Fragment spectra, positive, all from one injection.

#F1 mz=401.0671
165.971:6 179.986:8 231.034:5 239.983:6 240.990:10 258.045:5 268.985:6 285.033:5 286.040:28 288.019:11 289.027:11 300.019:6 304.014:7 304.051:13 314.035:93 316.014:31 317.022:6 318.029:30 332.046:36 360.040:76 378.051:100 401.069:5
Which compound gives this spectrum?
Not annotated. Eluted at 185 s.

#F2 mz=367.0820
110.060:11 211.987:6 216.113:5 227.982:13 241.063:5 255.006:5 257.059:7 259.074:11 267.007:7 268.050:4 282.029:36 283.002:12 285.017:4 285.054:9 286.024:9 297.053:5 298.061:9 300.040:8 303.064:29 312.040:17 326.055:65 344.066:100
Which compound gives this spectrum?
Unassigned. Eluted at 177 s.

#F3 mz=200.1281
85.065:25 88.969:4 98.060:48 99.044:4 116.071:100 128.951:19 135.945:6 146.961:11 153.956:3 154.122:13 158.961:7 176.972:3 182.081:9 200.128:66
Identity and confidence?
Ion C10H18NO3+, likely [M+H]+ of C10H17NO3; structure open. Class: Carboxylic acids and derivatives. Eluted at 190 s.
Structure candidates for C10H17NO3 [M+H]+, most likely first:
0.15 1-(3-methylbutanoyl)pyrrolidine-2-carboxylic acid, CC(C)CC(=O)N1CCCC1C(=O)O
0.06 1-(2-methylbutanoyl)pyrrolidine-2-carboxylic acid, CCC(C)C(=O)N1CCCC1C(=O)O
0.03 1-pentanoylpyrrolidine-2-carboxylic acid, CCCCC(=O)N1CCCC1C(=O)O (in silico)
0.76 other
Annotated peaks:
200.128: C10H18NO3+ (precursor)
154.122: C9H16NO+ (CH2O2 lost)
116.071: C5H10NO2+ (C5H8O lost)
98.060: C5H8NO+
85.065: C5H9O+

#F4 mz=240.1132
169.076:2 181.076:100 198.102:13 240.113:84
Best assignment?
Ion C14H14N3O+, likely [M+H]+ of C14H13N3O; structure open. Eluted at 174 s.
Structure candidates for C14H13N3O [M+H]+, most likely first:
0.10 CC(=O)NCc1nccc2c1[nH]c1ccccc12 (in silico)
0.05 N-(4-quinoxalin-6-ylbut-3-ynyl)acetamide, CC(=O)NCCC#Cc1ccc2nccnc2c1
0.04 N-(4-quinoxalin-2-ylbut-3-ynyl)acetamide, CC(=O)NCCC#Cc1cnc2ccccc2n1
0.81 other
Annotated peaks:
240.113: C14H14N3O+ (precursor)
198.102: C12H12N3+ (C2H2O lost)
181.076: C12H9N2+ (C2H5NO lost)

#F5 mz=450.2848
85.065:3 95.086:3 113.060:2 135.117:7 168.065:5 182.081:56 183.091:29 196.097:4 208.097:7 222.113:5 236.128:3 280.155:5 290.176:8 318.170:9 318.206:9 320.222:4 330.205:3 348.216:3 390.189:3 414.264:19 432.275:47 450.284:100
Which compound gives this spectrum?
Ion C25H40NO6+, likely [M+H]+ of C25H39NO6; structure open. Class: Prenol lipids. Eluted at 186 s.
Annotated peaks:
450.284: C25H40NO6+ (precursor)
432.275: C25H38NO5+ (H2O lost)
414.264: C25H36NO4+ (2 H2O lost)
348.216: C20H30NO4+
330.205: C20H28NO3+
320.222: C19H30NO3+
318.206: C19H28NO3+
318.170: C18H24NO4+
290.176: C17H24NO3+
280.155: C15H22NO4+
236.128: C13H18NO3+
222.113: C12H16NO3+
208.097: C11H14NO3+
196.097: C10H14NO3+
182.081: C9H12NO3+
168.065: C8H10NO3+
135.117: C10H15+
113.060: C6H9O2+
95.086: C7H11+
85.065: C5H9O+

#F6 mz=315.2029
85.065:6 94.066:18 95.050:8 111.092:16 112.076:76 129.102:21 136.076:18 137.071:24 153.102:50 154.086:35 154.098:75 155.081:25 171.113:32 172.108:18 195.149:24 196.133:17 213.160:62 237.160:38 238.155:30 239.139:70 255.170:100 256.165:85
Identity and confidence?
Ion formula probably C14H27N4O4+. Eluted at 178 s.
Annotated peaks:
256.165: C12H22N3O3+ (C2H5NO lost)
255.170: C13H23N2O3+ (CH4N2O lost)
239.139: C12H19N2O3+ (C2H8N2O lost)
238.155: C12H20N3O2+ (C2H7NO2 lost)
237.160: C13H21N2O2+ (CH6N2O2 lost)
213.160: C11H21N2O2+
196.133: C11H18NO2+
195.149: C11H19N2O+
172.108: C7H14N3O2+
171.113: C8H15N2O2+
155.081: C7H11N2O2+
154.098: C7H12N3O+
154.086: C8H12NO2+
153.102: C8H13N2O+
137.071: C7H9N2O+
136.076: C8H10NO+
129.102: C6H13N2O+
112.076: C6H10NO+
111.092: C6H11N2+
95.050: C6H7O+
94.066: C6H8N+
85.065: C5H9O+

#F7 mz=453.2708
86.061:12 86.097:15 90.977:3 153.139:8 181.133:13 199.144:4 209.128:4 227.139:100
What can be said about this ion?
Ion formula C22H37N4O6+; adduct and structure open. Class: Carboxylic acids and derivatives. Eluted at 177 s.
Annotated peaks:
227.139: C11H19N2O3+
199.144: C10H19N2O2+
181.133: C10H17N2O+
153.139: C9H17N2+
86.097: C5H12N+
86.061: C4H8NO+

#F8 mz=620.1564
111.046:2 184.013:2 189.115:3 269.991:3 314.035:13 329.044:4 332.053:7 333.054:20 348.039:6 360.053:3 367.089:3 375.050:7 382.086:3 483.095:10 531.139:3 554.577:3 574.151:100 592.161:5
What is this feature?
Not annotated. Eluted at 188 s.

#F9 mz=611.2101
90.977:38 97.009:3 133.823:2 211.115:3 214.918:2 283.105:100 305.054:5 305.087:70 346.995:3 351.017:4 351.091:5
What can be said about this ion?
No annotation. Eluted at 189 s.

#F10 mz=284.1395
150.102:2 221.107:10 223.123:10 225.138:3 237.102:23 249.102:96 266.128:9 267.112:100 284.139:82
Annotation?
Ion C16H18N3O2+, likely [M+H]+ of C16H17N3O2; structure open. Eluted at 179 s.
Annotated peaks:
284.139: C16H18N3O2+ (precursor)
267.112: C16H15N2O2+ (NH3 lost)
266.128: C16H16N3O+ (H2O lost)
249.102: C16H13N2O+ (H2O + NH3 lost)
237.102: C15H13N2O+ (CH5NO lost)
223.123: C15H15N2+ (CH3NO2 lost)
221.107: C15H13N2+ (CH5NO2 lost)

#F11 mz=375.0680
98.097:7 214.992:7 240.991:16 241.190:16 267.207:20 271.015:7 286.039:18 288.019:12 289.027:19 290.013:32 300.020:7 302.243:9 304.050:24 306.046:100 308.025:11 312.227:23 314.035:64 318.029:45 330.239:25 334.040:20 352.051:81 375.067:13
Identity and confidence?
No annotation. Eluted at 188 s.

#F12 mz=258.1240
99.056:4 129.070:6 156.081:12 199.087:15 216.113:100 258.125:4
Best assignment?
Ion C14H16N3O2+, likely [M+H]+ of C14H15N3O2; structure open. Eluted at 187 s.
Annotated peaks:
258.125: C14H16N3O2+ (precursor)
216.113: C12H14N3O+ (C2H2O lost)
199.087: C12H11N2O+ (C2H5NO lost)
156.081: C11H10N+
129.070: C10H9+
99.056: C4H7N2O+

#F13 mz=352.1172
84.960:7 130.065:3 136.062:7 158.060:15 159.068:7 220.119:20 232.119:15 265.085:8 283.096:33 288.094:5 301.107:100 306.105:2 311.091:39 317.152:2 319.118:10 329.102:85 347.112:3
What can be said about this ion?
No annotation. Eluted at 175 s.

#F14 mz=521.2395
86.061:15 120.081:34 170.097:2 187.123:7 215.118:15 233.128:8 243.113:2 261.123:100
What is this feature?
Ion formula C28H33N4O6+; adduct and structure open. Class: Carboxylic acids and derivatives. Eluted at 185 s.
Annotated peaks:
261.123: C14H17N2O3+
233.128: C13H17N2O2+
215.118: C13H15N2O+
187.123: C12H15N2+
120.081: C8H10N+
86.061: C4H8NO+

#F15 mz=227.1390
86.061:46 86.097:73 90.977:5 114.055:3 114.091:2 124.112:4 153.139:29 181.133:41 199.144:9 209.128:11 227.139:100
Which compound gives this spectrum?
Ion formula C11H19N2O3+; adduct and structure open. Class: Carboxylic acids and derivatives. Eluted at 178 s.
Annotated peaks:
227.139: C11H19N2O3+ (precursor)
209.128: C11H17N2O2+ (H2O lost)
199.144: C10H19N2O2+ (CO lost)
181.133: C10H17N2O+ (CH2O2 lost)
153.139: C9H17N2+ (C2H2O3 lost)
124.112: C8H14N+
86.097: C5H12N+
86.061: C4H8NO+

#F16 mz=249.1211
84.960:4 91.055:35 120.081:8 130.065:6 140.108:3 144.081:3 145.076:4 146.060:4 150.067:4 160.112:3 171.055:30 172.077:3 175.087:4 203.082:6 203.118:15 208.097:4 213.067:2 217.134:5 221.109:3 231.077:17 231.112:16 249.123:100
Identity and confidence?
Ion formula C11H18N2NaO3+; adduct and structure open. This ion alone may not settle the call. Eluted at 176 s.
Annotated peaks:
249.123: C11H18N2NaO3+ (precursor)
231.112: C11H16N2NaO2+ (H2O lost)
208.097: C11H14NO3+ (H4NNa lost)
175.087: C10H11N2O+ (CH7NaO2 lost)
172.077: C11H10NO+ (H8NNaO2 lost)
160.112: C11H14N+ (H4NNaO3 lost)
146.060: C9H8NO+
145.076: C9H9N2+
144.081: C10H10N+
140.108: C8H14NO+
130.065: C9H8N+
120.081: C8H10N+
91.055: C7H7+

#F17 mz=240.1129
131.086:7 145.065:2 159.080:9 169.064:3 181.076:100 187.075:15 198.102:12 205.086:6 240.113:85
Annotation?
Ion C14H14N3O+, likely [M+H]+ of C14H13N3O; structure open. Eluted at 179 s.
Structure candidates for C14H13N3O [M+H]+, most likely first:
0.10 CC(=O)NCc1nccc2c1[nH]c1ccccc12 (in silico)
0.05 N-(4-quinoxalin-6-ylbut-3-ynyl)acetamide, CC(=O)NCCC#Cc1ccc2nccnc2c1
0.04 N-(4-quinoxalin-2-ylbut-3-ynyl)acetamide, CC(=O)NCCC#Cc1cnc2ccccc2n1
0.81 other
Annotated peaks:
240.113: C14H14N3O+ (precursor)
198.102: C12H12N3+ (C2H2O lost)
187.075: C10H9N3O+•
181.076: C12H9N2+ (C2H5NO lost)
159.080: C11H11O+ (C3H3N3 lost)
131.086: C10H11+

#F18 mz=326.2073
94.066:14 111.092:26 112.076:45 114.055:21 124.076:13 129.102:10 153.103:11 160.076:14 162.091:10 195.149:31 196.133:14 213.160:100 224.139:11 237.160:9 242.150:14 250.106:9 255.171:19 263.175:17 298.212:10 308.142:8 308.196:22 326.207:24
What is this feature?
Ion formula C16H28N3O4+; adduct and structure open. Eluted at 187 s.
Annotated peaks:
326.207: C16H28N3O4+ (precursor)
308.196: C16H26N3O3+ (H2O lost)
298.212: C15H28N3O3+ (CO lost)
263.175: C15H23N2O2+ (CH5NO2 lost)
255.171: C13H23N2O3+ (C3H5NO lost)
242.150: C11H20N3O3+ (C5H8O lost)
237.160: C13H21N2O2+ (C3H7NO2 lost)
224.139: C11H18N3O2+
213.160: C11H21N2O2+
196.133: C11H18NO2+
195.149: C11H19N2O+
162.091: C10H12NO+
160.076: C10H10NO+
153.103: C8H13N2O+
129.102: C6H13N2O+
124.076: C7H10NO+
114.055: C5H8NO2+
112.076: C6H10NO+
111.092: C6H11N2+
94.066: C6H8N+

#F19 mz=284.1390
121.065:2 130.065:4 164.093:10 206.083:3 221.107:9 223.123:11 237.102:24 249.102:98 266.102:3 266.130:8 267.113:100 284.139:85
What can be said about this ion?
Ion C16H18N3O2+, likely [M+H]+ of C16H17N3O2; structure open. Eluted at 173 s.
Annotated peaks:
284.139: C16H18N3O2+ (precursor)
267.113: C16H15N2O2+ (NH3 lost)
266.130: C16H16N3O+ (H2O lost)
249.102: C16H13N2O+ (H2O + NH3 lost)
237.102: C15H13N2O+ (CH5NO lost)
223.123: C15H15N2+ (CH3NO2 lost)
221.107: C15H13N2+ (CH5NO2 lost)

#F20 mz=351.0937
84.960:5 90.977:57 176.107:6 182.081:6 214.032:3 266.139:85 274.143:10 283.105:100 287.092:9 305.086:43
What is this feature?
Not annotated. Eluted at 184 s.

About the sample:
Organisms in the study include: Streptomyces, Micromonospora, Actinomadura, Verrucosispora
MS platform: Q Exactive
Preparation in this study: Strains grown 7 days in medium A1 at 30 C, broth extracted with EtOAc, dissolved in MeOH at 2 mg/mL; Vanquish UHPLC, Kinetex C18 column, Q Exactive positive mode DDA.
Time: 7 days
Medium: medium A1
Method: Q Exactive, C18, positive mode
Extract: ethyl acetate
Material: bacterial culture crude extract
Strain: PTE-034
Project: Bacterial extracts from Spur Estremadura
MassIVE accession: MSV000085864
